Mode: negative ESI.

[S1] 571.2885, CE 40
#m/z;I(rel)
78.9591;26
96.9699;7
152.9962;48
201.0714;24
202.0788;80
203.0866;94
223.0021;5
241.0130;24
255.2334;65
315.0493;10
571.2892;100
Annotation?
LPI 16:0, C25H49O12P, [M-H]-; lysophosphatidylinositol by its class-specific fragments. RT 61 s.

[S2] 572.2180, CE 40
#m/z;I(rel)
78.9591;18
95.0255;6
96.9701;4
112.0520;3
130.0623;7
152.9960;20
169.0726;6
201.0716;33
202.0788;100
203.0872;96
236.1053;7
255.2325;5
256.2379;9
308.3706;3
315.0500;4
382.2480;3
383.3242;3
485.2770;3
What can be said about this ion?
Best formula C26H33FN7O5P as [M-H]-; not identified further. RT 66 s.

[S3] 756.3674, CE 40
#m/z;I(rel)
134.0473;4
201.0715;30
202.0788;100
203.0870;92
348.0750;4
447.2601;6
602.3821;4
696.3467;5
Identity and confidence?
C41H48F2N7O5- fits the precursor and fragments; [M-H]- of C41H49F2N7O5. Structure not assigned. RT 67 s.

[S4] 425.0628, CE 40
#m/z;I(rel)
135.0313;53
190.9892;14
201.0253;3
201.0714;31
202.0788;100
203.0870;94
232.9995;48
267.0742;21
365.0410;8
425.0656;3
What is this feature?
C12H19N4O9P2- fits the precursor and fragments; [M-H]- of C12H20N4O9P2. Structure not assigned. RT 108 s.

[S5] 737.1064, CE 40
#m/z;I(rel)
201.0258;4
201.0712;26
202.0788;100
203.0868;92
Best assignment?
Formula C23H29F3N4O18S ([M-H]-), rings plus double bonds: 10. No structure assigned. RT 113 s.

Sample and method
Acquired on: Thermo Orbitrap Exploris 120
Run type: pooled QC
This injection: material: Colon; chromatography: HILIC; Premier ZHILIC column (2.1 × 100 mm, 1.7 μm)
Project: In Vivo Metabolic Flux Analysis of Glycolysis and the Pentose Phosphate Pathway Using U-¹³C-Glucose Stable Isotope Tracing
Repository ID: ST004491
